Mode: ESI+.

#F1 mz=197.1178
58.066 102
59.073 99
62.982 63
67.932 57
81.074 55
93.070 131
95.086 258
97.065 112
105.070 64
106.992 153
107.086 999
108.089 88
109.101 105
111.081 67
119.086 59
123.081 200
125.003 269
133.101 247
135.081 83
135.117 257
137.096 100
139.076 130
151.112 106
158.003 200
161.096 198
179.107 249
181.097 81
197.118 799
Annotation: Ion formula C11H17O3+; adduct and structure open. Estimated probability 1.00. It comes off at 3.8 min.
Assigned peaks: m/z 197.118 C11H17O3+ precursor | m/z 179.107 C11H15O2+ (H2O lost) | m/z 161.096 C11H13O+ (2 H2O lost) | m/z 151.112 C10H15O+ (CH2O2 lost) | m/z 139.076 C8H11O2+ (C3H6O lost) | m/z 137.096 C9H13O+ (C2H4O2 lost) | m/z 135.117 C10H15+ (CH2O3 lost) | m/z 135.081 C9H11O+ (C2H6O2 lost) | m/z 133.101 C10H13+ (CH2O2 + H2O lost) | m/z 123.081 C8H11O+ (C3H6O2 lost) | m/z 119.086 C9H11+ (C2H6O3 lost) | m/z 111.081 C7H11O+ (C4H6O2 lost) | m/z 109.101 C8H13+ (C3H4O3 lost) | m/z 107.086 C8H11+ (C3H6O3 lost) | m/z 105.070 C8H9+ (C3H8O3 lost) | m/z 97.065 C6H9O+ (C5H8O2 lost) | m/z 95.086 C7H11+ (C4H6O3 lost) | m/z 93.070 C7H9+ (C4H8O3 lost)

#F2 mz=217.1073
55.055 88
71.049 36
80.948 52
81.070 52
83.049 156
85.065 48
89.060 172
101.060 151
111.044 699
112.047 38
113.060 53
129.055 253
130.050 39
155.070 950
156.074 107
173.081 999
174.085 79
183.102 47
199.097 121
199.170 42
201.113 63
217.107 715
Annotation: Ion formula C10H17O5+; adduct and structure open. Estimated probability 0.99. It comes off at 3.8 min.
Assigned peaks: m/z 217.107 C10H17O5+ precursor | m/z 199.097 C10H15O4+ (H2O lost) | m/z 173.081 C8H13O4+ (C2H4O lost) | m/z 155.070 C8H11O3+ (C2H6O2 lost) | m/z 129.055 C6H9O3+ (C4H8O2 lost) | m/z 113.060 C6H9O2+ (C4H8O3 lost) | m/z 111.044 C6H7O2+ (C4H10O3 lost) | m/z 101.060 C5H9O2+ (C5H8O3 lost) | m/z 89.060 C4H9O2+ (C6H8O3 lost) | m/z 85.065 C5H9O+ (C5H8O4 lost) | m/z 83.049 C5H7O+ (C5H10O4 lost) | m/z 81.070 C6H9+ (C4H8O5 lost) | m/z 55.055 C4H7+ (C6H10O5 lost)

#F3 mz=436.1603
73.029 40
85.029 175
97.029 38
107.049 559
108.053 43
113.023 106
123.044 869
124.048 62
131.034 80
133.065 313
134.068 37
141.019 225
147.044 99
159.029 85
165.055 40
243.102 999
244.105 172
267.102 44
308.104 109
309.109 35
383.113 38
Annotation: C21H26NO9+; most likely C21H22O9 as [M+NH4]+. No structure assigned. Likely class: Isoflavonoids. Estimated probability 0.99. It comes off at 3.9 min.
Ranked candidates for C21H22O9 [M+NH4]+: Equol 7-O-glucuronide, O=C(O)C1OC(Oc2ccc3c(c2)OCC(c2ccc(O)cc2)C3)C(O)C(O)C1O 0.27 | Equol 4'-O-glucuronide, O=C(O)C1OC(Oc2ccc(C3COc4cc(O)ccc4C3)cc2)C(O)C(O)C1O 0.09 | something else 0.64
Assigned peaks: m/z 308.104 C19H16O4+• | m/z 267.102 C17H15O3+ (C4H11NO6 lost) | m/z 243.102 C15H15O3+ (C6H11NO6 lost) | m/z 159.029 C6H7O5+ | m/z 147.044 C9H7O2+ | m/z 141.019 C6H5O4+ | m/z 133.065 C9H9O+ | m/z 131.034 C5H7O4+ | m/z 123.044 C7H7O2+ | m/z 113.023 C5H5O3+ | m/z 107.049 C7H7O+ | m/z 85.029 C4H5O2+ | m/z 73.029 C3H5O2+

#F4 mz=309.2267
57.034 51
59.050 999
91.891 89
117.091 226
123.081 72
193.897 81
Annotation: C15H33O6+; most likely C15H32O6 as [M+H]+. No structure assigned. Likely class: Organooxygen compounds. Estimated probability 0.98. It comes off at 4.0 min.
Ranked candidates for C15H32O6 [M+H]+: PPG (5), CC(O)COC(C)COC(C)COC(C)COC(C)CO 0.28 | CC(O)COCC(C)OC(C)COCC(C)OC(C)CO 0.08 | CC(O)COC(C)COCC(C)OCC(C)OCC(C)O 0.04 | OCCCOCCCOCCCOCCCOCCCO 0.03 | something else 0.57
Assigned peaks: m/z 123.081 C8H11O+ (C7H22O5 lost) | m/z 117.091 C6H13O2+ (C9H20O4 lost) | m/z 59.050 C3H7O+ | m/z 57.034 C3H5O+

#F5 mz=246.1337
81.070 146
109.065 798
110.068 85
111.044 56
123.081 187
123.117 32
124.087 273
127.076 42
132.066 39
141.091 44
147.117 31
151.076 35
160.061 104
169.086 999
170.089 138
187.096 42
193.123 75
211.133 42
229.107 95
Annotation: C11H20NO5+; most likely C11H16O5 as [M+NH4]+. No structure assigned. Estimated probability 0.96. It comes off at 4.1 min.
Assigned peaks: m/z 229.107 C11H17O5+ (NH3 lost) | m/z 187.096 C9H15O4+ (C2H5NO lost) | m/z 169.086 C9H13O3+ (C2H7NO2 lost) | m/z 160.061 C6H10NO4+ (C5H10O lost) | m/z 141.091 C8H13O2+ (C3H7NO3 lost) | m/z 127.076 C7H11O2+ (C4H9NO3 lost) | m/z 123.081 C8H11O+ (C3H9NO4 lost) | m/z 111.044 C6H7O2+ (C5H13NO3 lost) | m/z 109.065 C7H9O+ (C4H11NO4 lost) | m/z 81.070 C6H9+ (C5H11NO5 lost)

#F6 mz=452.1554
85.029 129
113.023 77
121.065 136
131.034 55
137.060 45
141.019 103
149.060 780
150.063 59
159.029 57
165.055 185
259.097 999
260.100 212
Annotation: C21H26NO10+; most likely C21H22O10 as [M+NH4]+. No structure assigned. Estimated probability 0.97. It comes off at 4.2 min.
Ranked candidates for C21H22O10 [M+NH4]+: CC(C(=O)c1ccc(OC2OC(C(=O)O)C(O)C(O)C2O)cc1O)c1ccc(O)cc1 0.16 | O=C(CCc1ccccc1O)c1cc(O)ccc1OC1OC(C(=O)O)C(O)C(O)C1O 0.05 | O=C(CCc1ccccc1O)c1cc(OC2OC(C(=O)O)C(O)C(O)C2O)ccc1O 0.04 | something else 0.75
Assigned peaks: m/z 259.097 C15H15O4+ (C6H11NO6 lost) | m/z 165.055 C9H9O3+ | m/z 159.029 C6H7O5+ | m/z 149.060 C9H9O2+ | m/z 141.019 C6H5O4+ | m/z 137.060 C8H9O2+ | m/z 131.034 C5H7O4+ | m/z 121.065 C8H9O+ | m/z 113.023 C5H5O3+ | m/z 85.029 C4H5O2+

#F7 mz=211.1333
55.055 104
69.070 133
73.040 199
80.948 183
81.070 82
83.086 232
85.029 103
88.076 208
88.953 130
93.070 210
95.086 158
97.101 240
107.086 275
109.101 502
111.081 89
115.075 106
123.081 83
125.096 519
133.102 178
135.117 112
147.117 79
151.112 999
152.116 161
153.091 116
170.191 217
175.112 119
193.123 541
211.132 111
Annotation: Ion formula C12H19O3+; adduct and structure open. Estimated probability 0.99. It comes off at 4.3 min.
Assigned peaks: m/z 211.132 C12H19O3+ precursor | m/z 193.123 C12H17O2+ (H2O lost) | m/z 175.112 C12H15O+ (2 H2O lost) | m/z 153.091 C9H13O2+ (C3H6O lost) | m/z 151.112 C10H15O+ (C2H4O2 lost) | m/z 147.117 C11H15+ (CH2O2 + H2O lost) | m/z 135.117 C10H15+ (C2H4O3 lost) | m/z 133.102 C10H13+ (C2H6O3 lost) | m/z 125.096 C8H13O+ (C4H6O2 lost) | m/z 123.081 C8H11O+ (C4H8O2 lost) | m/z 115.075 C6H11O2+ (C6H8O lost) | m/z 111.081 C7H11O+ (C5H8O2 lost) | m/z 109.101 C8H13+ (C4H6O3 lost) | m/z 107.086 C8H11+ (C4H8O3 lost) | m/z 97.101 C7H13+ (C5H6O3 lost) | m/z 95.086 C7H11+ (C5H8O3 lost) | m/z 93.070 C7H9+ (C5H10O3 lost) | m/z 85.029 C4H5O2+ (C8H14O lost) | m/z 83.086 C6H11+ (C6H8O3 lost) | m/z 81.070 C6H9+ (C6H10O3 lost) | m/z 69.070 C5H9+ (C7H10O3 lost) | m/z 55.055 C4H7+ (C8H12O3 lost)

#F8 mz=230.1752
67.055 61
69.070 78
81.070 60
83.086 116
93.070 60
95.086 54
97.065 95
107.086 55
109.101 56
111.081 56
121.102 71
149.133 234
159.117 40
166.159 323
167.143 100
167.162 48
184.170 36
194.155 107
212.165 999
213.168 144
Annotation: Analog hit: Dodecanedioic acid | O=C(O)CCCCCCCCCCC(=O)O | [M+H]+ | delta -0.9840 | +HN -O. Likely C12H23NO3, observed as [M+H]+. Treat the relationship as a lead only. It comes off at 4.5 min.
Assigned peaks: m/z 212.165 C12H22NO2+ (H2O lost) | m/z 194.155 C12H20NO+ (2 H2O lost) | m/z 184.170 C11H22NO+ (CH2O2 lost) | m/z 167.143 C11H19O+ (CH5NO2 lost) | m/z 166.159 C11H20N+ (CH2O2 + H2O lost) | m/z 159.117 C12H15+ (H9NO3 lost) | m/z 149.133 C11H17+ (CH7NO3 lost) | m/z 121.102 C9H13+ (C3H11NO3 lost) | m/z 111.081 C7H11O+ (C5H13NO2 lost) | m/z 109.101 C8H13+ (C4H11NO3 lost) | m/z 107.086 C8H11+ (C4H13NO3 lost) | m/z 97.065 C6H9O+ (C6H15NO2 lost) | m/z 95.086 C7H11+ (C5H13NO3 lost) | m/z 93.070 C7H9+ (C5H15NO3 lost) | m/z 83.086 C6H11+ (C6H13NO3 lost) | m/z 81.070 C6H9+ (C6H15NO3 lost) | m/z 69.070 C5H9+ (C7H15NO3 lost) | m/z 67.055 C5H7+ (C7H17NO3 lost)

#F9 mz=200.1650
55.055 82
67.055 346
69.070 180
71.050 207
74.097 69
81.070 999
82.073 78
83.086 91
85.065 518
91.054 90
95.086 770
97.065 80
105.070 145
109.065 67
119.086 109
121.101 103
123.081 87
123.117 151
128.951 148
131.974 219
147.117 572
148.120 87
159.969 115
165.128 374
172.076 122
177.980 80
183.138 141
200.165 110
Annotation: Ion formula C11H22NO2+; adduct and structure open. Estimated probability 0.96. It comes off at 4.5 min.
Assigned peaks: m/z 200.165 C11H22NO2+ precursor | m/z 183.138 C11H19O2+ (NH3 lost) | m/z 165.128 C11H17O+ (H2O + NH3 lost) | m/z 147.117 C11H15+ (2 H2O + NH3 lost) | m/z 123.117 C9H15+ (C2H7NO2 lost) | m/z 123.081 C8H11O+ (C3H11NO lost) | m/z 121.101 C9H13+ (C2H9NO2 lost) | m/z 119.086 C9H11+ (C2H11NO2 lost) | m/z 109.065 C7H9O+ (C4H13NO lost) | m/z 105.070 C8H9+ (C3H13NO2 lost) | m/z 97.065 C6H9O+ (C5H13NO lost) | m/z 95.086 C7H11+ (C4H11NO2 lost) | m/z 91.054 C7H7+ (C4H15NO2 lost) | m/z 85.065 C5H9O+ (C6H13NO lost) | m/z 83.086 C6H11+ (C5H11NO2 lost) | m/z 81.070 C6H9+ (C5H13NO2 lost) | m/z 71.050 C4H7O+ (C7H15NO lost) | m/z 69.070 C5H9+ (C6H13NO2 lost) | m/z 67.055 C5H7+ (C6H15NO2 lost) | m/z 55.055 C4H7+ (C7H15NO2 lost)

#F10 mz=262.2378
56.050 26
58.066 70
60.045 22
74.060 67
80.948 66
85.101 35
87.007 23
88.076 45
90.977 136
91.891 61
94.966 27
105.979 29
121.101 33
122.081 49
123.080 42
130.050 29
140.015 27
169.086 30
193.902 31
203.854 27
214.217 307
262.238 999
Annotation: Ion formula C14H32NO3+; adduct and structure open. Likely class: Organonitrogen compounds. Estimated probability 0.94. It comes off at 4.5 min.
Ranked candidates for C14H32NO3 [M]+: CCCCCCCCCC[N+](O)(CCO)CCO (in silico) 0.15 | something else 0.85
Assigned peaks: m/z 262.238 C14H32NO3+ precursor | m/z 214.217 C13H28NO+ (CH4O2 lost) | m/z 123.080 C8H11O+ (C6H21NO2 lost) | m/z 122.081 C4H12NO3+ (C10H20 lost) | m/z 121.101 C9H13+ (C5H19NO3 lost) | m/z 88.076 C4H10NO+ (C10H22O2 lost) | m/z 85.101 C6H13+ (C8H19NO3 lost) | m/z 74.060 C3H8NO+ (C11H24O2 lost) | m/z 60.045 C2H6NO+ | m/z 58.066 C3H8N+ | m/z 56.050 C3H6N+

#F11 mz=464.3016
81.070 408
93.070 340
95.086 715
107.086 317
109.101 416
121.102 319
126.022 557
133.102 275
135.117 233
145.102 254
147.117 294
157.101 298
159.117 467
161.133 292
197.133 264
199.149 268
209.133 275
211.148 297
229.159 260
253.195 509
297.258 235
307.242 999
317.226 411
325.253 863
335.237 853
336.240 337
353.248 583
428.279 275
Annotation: C26H42NO6+; most likely C26H41NO6 as [M+H]+. No structure assigned. Estimated probability 0.94. It comes off at 4.6 min.
Ranked candidates for C26H41NO6 [M+H]+: CC(=CCC(=O)NCC(=O)O)C1CCC2C3C(O)C(O)C4CC(O)CCC4(C)C3CCC12C (in silico) 0.11 | something else 0.89
Assigned peaks: m/z 428.279 C26H38NO4+ (2 H2O lost) | m/z 353.248 C24H33O2+ (C2H9NO4 lost) | m/z 335.237 C24H31O+ (C2H11NO5 lost) | m/z 325.253 C23H33O+ (C3H9NO5 lost) | m/z 317.226 C24H29+ (C2H13NO6 lost) | m/z 307.242 C23H31+ (C3H11NO6 lost) | m/z 297.258 C22H33+ (C4H9NO6 lost) | m/z 253.195 C19H25+ | m/z 229.159 C16H21O+ | m/z 211.148 C16H19+ | m/z 209.133 C16H17+ | m/z 199.149 C15H19+ | m/z 197.133 C15H17+ | m/z 161.133 C12H17+ | m/z 159.117 C12H15+ | m/z 157.101 C12H13+ | m/z 147.117 C11H15+ | m/z 145.102 C11H13+ | m/z 135.117 C10H15+ | m/z 133.102 C10H13+ | m/z 121.102 C9H13+ | m/z 109.101 C8H13+ | m/z 107.086 C8H11+ | m/z 95.086 C7H11+ | m/z 93.070 C7H9+ | m/z 81.070 C6H9+

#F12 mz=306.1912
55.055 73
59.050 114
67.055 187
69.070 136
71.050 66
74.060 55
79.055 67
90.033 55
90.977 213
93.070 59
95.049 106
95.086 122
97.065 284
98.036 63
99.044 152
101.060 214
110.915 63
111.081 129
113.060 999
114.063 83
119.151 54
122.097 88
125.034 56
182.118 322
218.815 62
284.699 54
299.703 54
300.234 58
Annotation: C14H28NO6+; most likely C14H24O6 as [M+NH4]+. No structure assigned. Estimated probability 0.92. It comes off at 4.6 min.
Assigned peaks: m/z 113.060 C6H9O2+ (C8H19NO4 lost) | m/z 111.081 C7H11O+ (C7H17NO5 lost) | m/z 101.060 C5H9O2+ | m/z 99.044 C5H7O2+ | m/z 97.065 C6H9O+ | m/z 95.086 C7H11+ | m/z 95.049 C6H7O+ | m/z 93.070 C7H9+ | m/z 79.055 C6H7+ | m/z 71.050 C4H7O+ | m/z 69.070 C5H9+ | m/z 67.055 C5H7+ | m/z 59.050 C3H7O+ | m/z 55.055 C4H7+

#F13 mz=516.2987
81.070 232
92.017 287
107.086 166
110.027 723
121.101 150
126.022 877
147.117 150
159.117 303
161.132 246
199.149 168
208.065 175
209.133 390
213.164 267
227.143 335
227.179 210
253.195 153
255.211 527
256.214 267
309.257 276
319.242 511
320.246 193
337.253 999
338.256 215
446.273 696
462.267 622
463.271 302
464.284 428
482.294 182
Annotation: Level 3: C26H45NO7S | [M+H]+ | Taurocholic acid or isomer | CC(CCC(=O)NCCS(=O)(=O)O)C1CCC2C3C(O)CC4CC(O)CCC4(C)C3CC(O)C12C. It comes off at 4.6 min.
Assigned peaks: m/z 462.267 C26H40NO4S+ (3 H2O lost) | m/z 337.253 C24H33O+ (C2H13NO6S lost) | m/z 319.242 C24H31+ (C2H15NO7S lost) | m/z 227.179 C17H23+ | m/z 227.143 C16H19O+ | m/z 213.164 C16H21+ | m/z 209.133 C16H17+ | m/z 208.065 C7H14NO4S+ | m/z 199.149 C15H19+ | m/z 161.132 C12H17+ | m/z 159.117 C12H15+ | m/z 147.117 C11H15+ | m/z 126.022 C2H8NO3S+ | m/z 121.101 C9H13+ | m/z 107.086 C8H11+ | m/z 81.070 C6H9+

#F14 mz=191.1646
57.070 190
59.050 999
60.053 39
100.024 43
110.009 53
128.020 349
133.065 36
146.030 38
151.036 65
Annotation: C10H23O3+; most likely C10H22O3 as [M+H]+. No structure assigned. Estimated probability 0.92. It comes off at 4.7 min.
Ranked candidates for C10H22O3 [M+H]+: 1-(1-butoxypropan-2-yloxy)propan-2-ol, CCCCOCC(C)OCC(C)O 0.27 | 2-(2-butoxypropoxy)propan-1-ol, CCCCOC(C)COC(C)CO 0.05 | 3-(3-butoxypropoxy)propan-1-ol, CCCCOCCCOCCCO (in silico) 0.03 | 1-(2-butoxypropoxy)propan-2-ol, CCCCOC(C)COCC(C)O 0.03 | something else 0.62
Assigned peaks: m/z 59.050 C3H7O+ (C7H16O2 lost) | m/z 57.070 C4H9+ (C6H14O3 lost)

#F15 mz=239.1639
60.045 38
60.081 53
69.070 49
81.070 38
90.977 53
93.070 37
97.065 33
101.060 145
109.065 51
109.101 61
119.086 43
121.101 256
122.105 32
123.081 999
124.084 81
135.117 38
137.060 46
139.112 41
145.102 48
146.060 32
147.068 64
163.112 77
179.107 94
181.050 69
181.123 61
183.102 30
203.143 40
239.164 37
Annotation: C14H23O3+; most likely C14H22O3 as [M+H]+. No structure assigned. Estimated probability 0.91. It comes off at 4.7 min.
Assigned peaks: m/z 239.164 C14H23O3+ precursor | m/z 203.143 C14H19O+ (2 H2O lost) | m/z 181.123 C11H17O2+ (C3H6O lost) | m/z 179.107 C11H15O2+ (C3H8O lost) | m/z 163.112 C11H15O+ (C3H8O2 lost) | m/z 145.102 C11H13+ (C3H10O3 lost) | m/z 139.112 C9H15O+ (C5H8O2 lost) | m/z 137.060 C8H9O2+ (C6H14O lost) | m/z 123.081 C8H11O+ (C6H12O2 lost) | m/z 121.101 C9H13+ (C5H10O3 lost) | m/z 119.086 C9H11+ (C5H12O3 lost) | m/z 109.101 C8H13+ (C6H10O3 lost) | m/z 109.065 C7H9O+ (C7H14O2 lost) | m/z 101.060 C5H9O2+ (C9H14O lost) | m/z 69.070 C5H9+ (C9H14O3 lost)

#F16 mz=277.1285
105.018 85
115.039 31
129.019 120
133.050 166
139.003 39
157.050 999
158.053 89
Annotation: Level 2: Triethyl citrate | C12H20O7 | [M+H]+ | CCOC(=O)CC(O)(CC(=O)OCC)C(=O)OCC. It comes off at 4.7 min.
Assigned peaks: m/z 157.050 C7H9O4+ (C5H12O3 lost) | m/z 133.050 C5H9O4+ (C7H12O3 lost) | m/z 129.019 C5H5O4+ (C7H16O3 lost) | m/z 115.039 C5H7O3+ (C7H14O4 lost) | m/z 105.018 C3H5O4+ (C9H16O3 lost)

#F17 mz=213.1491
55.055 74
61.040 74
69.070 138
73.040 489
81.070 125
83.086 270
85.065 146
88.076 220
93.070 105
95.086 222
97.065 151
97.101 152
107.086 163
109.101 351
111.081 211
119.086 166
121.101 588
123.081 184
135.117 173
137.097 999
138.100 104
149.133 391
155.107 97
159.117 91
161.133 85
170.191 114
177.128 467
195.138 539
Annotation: C12H21O3+; most likely C12H20O3 as [M+H]+. No structure assigned. Estimated probability 0.96. It comes off at 4.7 min.
Assigned peaks: m/z 195.138 C12H19O2+ (H2O lost) | m/z 177.128 C12H17O+ (2 H2O lost) | m/z 159.117 C12H15+ (3 H2O lost) | m/z 155.107 C9H15O2+ (C3H6O lost) | m/z 149.133 C11H17+ (CH2O2 + H2O lost) | m/z 137.097 C9H13O+ (C3H8O2 lost) | m/z 135.117 C10H15+ (C2H6O3 lost) | m/z 123.081 C8H11O+ (C4H10O2 lost) | m/z 121.101 C9H13+ (C3H8O3 lost) | m/z 119.086 C9H11+ (C3H10O3 lost) | m/z 111.081 C7H11O+ (C5H10O2 lost) | m/z 109.101 C8H13+ (C4H8O3 lost) | m/z 107.086 C8H11+ (C4H10O3 lost) | m/z 97.101 C7H13+ (C5H8O3 lost) | m/z 97.065 C6H9O+ (C6H12O2 lost) | m/z 95.086 C7H11+ (C5H10O3 lost) | m/z 93.070 C7H9+ (C5H12O3 lost) | m/z 85.065 C5H9O+ (C7H12O2 lost) | m/z 83.086 C6H11+ (C6H10O3 lost) | m/z 81.070 C6H9+ (C6H12O3 lost) | m/z 69.070 C5H9+ (C7H12O3 lost) | m/z 55.055 C4H7+ (C8H14O3 lost)

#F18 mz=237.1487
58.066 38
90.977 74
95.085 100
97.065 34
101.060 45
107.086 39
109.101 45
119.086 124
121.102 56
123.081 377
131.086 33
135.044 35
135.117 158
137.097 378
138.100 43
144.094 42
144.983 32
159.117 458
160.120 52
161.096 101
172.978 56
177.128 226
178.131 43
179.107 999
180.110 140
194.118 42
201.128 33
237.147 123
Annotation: Ion formula C14H21O3+; adduct and structure open. Estimated probability 1.00. It comes off at 4.7 min.
Assigned peaks: m/z 237.147 C14H21O3+ precursor | m/z 179.107 C11H15O2+ (C3H6O lost) | m/z 177.128 C12H17O+ (C2H4O2 lost) | m/z 161.096 C11H13O+ (C3H8O2 lost) | m/z 159.117 C12H15+ (C2H6O3 lost) | m/z 137.097 C9H13O+ (C5H8O2 lost) | m/z 135.117 C10H15+ (C4H6O3 lost) | m/z 123.081 C8H11O+ (C6H10O2 lost) | m/z 121.102 C9H13+ (C5H8O3 lost) | m/z 119.086 C9H11+ (C5H10O3 lost) | m/z 109.101 C8H13+ (C6H8O3 lost) | m/z 101.060 C5H9O2+ (C9H12O lost) | m/z 95.085 C7H11+ (C7H10O3 lost)

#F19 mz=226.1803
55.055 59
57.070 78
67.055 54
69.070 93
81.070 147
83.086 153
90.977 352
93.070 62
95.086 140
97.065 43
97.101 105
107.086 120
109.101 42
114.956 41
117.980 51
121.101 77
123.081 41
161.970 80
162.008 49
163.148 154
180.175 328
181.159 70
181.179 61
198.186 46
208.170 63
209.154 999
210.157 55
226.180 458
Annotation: Ion formula C13H24NO2+; adduct and structure open. Estimated probability 0.98. It comes off at 4.8 min.
Assigned peaks: m/z 226.180 C13H24NO2+ precursor | m/z 209.154 C13H21O2+ (NH3 lost) | m/z 208.170 C13H22NO+ (H2O lost) | m/z 198.186 C12H24NO+ (CO lost) | m/z 181.159 C12H21O+ (CH3NO lost) | m/z 180.175 C12H22N+ (CH2O2 lost) | m/z 163.148 C12H19+ (CH5NO2 lost) | m/z 123.081 C8H11O+ (C5H13NO lost) | m/z 121.101 C9H13+ (C4H11NO2 lost) | m/z 109.101 C8H13+ (C5H11NO2 lost) | m/z 107.086 C8H11+ (C5H13NO2 lost) | m/z 97.101 C7H13+ (C6H11NO2 lost) | m/z 97.065 C6H9O+ (C7H15NO lost) | m/z 95.086 C7H11+ (C6H13NO2 lost) | m/z 93.070 C7H9+ (C6H15NO2 lost) | m/z 83.086 C6H11+ (C7H13NO2 lost) | m/z 81.070 C6H9+ (C7H15NO2 lost) | m/z 69.070 C5H9+ (C8H15NO2 lost) | m/z 67.055 C5H7+ (C8H17NO2 lost) | m/z 57.070 C4H9+ (C9H15NO2 lost) | m/z 55.055 C4H7+ (C9H17NO2 lost)

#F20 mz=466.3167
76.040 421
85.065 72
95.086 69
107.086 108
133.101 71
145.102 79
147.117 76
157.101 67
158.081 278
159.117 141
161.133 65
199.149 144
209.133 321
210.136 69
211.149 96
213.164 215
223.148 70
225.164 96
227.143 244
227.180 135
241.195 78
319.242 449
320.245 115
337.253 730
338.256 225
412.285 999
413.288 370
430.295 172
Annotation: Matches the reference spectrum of glycocholic acid. Formula C26H43NO6, ion [M+H]+, structure CC(CCC(=O)NCC(=O)O)C1CCC2C3C(O)CC4CC(O)CCC4(C)C3CC(O)C12C. It comes off at 4.8 min.
Assigned peaks: m/z 430.295 C26H40NO4+ (2 H2O lost) | m/z 412.285 C26H38NO3+ (3 H2O lost) | m/z 337.253 C24H33O+ (C2H11NO5 lost) | m/z 319.242 C24H31+ (C2H13NO6 lost) | m/z 241.195 C18H25+ | m/z 227.180 C17H23+ | m/z 227.143 C16H19O+ | m/z 225.164 C17H21+ | m/z 223.148 C17H19+ | m/z 213.164 C16H21+ | m/z 211.149 C16H19+ | m/z 209.133 C16H17+ | m/z 199.149 C15H19+ | m/z 161.133 C12H17+ | m/z 159.117 C12H15+ | m/z 158.081 C7H12NO3+ (piece *C(C)CCC(=O)NCC(=O)O) | m/z 157.101 C12H13+ | m/z 147.117 C11H15+ | m/z 145.102 C11H13+ | m/z 133.101 C10H13+ | m/z 107.086 C8H11+ | m/z 95.086 C7H11+ | m/z 76.040 C2H6NO2+

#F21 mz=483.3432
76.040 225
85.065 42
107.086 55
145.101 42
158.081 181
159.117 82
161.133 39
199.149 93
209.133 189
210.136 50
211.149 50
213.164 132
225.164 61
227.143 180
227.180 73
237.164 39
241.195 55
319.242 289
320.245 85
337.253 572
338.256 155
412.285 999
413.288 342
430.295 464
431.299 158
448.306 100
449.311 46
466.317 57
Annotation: glycocholic acid, C26H43NO6, [M+NH4]+, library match (level 2). SMILES CC(CCC(=O)NCC(=O)O)C1CCC2C3C(O)CC4CC(O)CCC4(C)C3CC(O)C12C. It comes off at 4.8 min.
Assigned peaks: m/z 430.295 C26H40NO4+ (2 H2O + NH3 lost) | m/z 412.285 C26H38NO3+ (H9NO3 lost) | m/z 337.253 C24H33O+ (C2H14N2O5 lost) | m/z 319.242 C24H31+ (C2H16N2O6 lost) | m/z 241.195 C18H25+ | m/z 237.164 C18H21+ | m/z 227.180 C17H23+ | m/z 227.143 C16H19O+ | m/z 225.164 C17H21+ | m/z 213.164 C16H21+ | m/z 211.149 C16H19+ | m/z 209.133 C16H17+ | m/z 199.149 C15H19+ | m/z 161.133 C12H17+ | m/z 159.117 C12H15+ | m/z 158.081 C7H12NO3+ (piece *C(C)CCC(=O)NCC(=O)O) | m/z 145.101 C11H13+ | m/z 107.086 C8H11+ | m/z 85.065 C5H9O+ | m/z 76.040 C2H6NO2+

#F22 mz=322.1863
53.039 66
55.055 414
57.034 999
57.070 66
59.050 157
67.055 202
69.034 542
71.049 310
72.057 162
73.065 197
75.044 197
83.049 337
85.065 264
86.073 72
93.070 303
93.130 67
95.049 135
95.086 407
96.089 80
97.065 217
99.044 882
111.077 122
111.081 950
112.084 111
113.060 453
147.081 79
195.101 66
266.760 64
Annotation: C14H28NO7+; most likely C14H24O7 as [M+NH4]+. No structure assigned. Estimated probability 0.94. It comes off at 4.9 min.
Assigned peaks: m/z 195.101 C11H15O3+ (C3H13NO4 lost) | m/z 147.081 C10H11O+ (C4H17NO6 lost) | m/z 113.060 C6H9O2+ | m/z 111.081 C7H11O+ | m/z 99.044 C5H7O2+ | m/z 97.065 C6H9O+ | m/z 95.086 C7H11+ | m/z 95.049 C6H7O+ | m/z 93.070 C7H9+ | m/z 85.065 C5H9O+ | m/z 83.049 C5H7O+ | m/z 75.044 C3H7O2+ | m/z 73.065 C4H9O+ | m/z 71.049 C4H7O+ | m/z 69.034 C4H5O+ | m/z 67.055 C5H7+ | m/z 59.050 C3H7O+ | m/z 57.070 C4H9+ | m/z 57.034 C3H5O+ | m/z 55.055 C4H7+ | m/z 53.039 C4H5+

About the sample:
Source: Rattus norvegicus
Mass spectrometer: Q Exactive
Sample metadata: sex: female; time: baseline
Data set: Nicotine Feeding Response Metabolomics
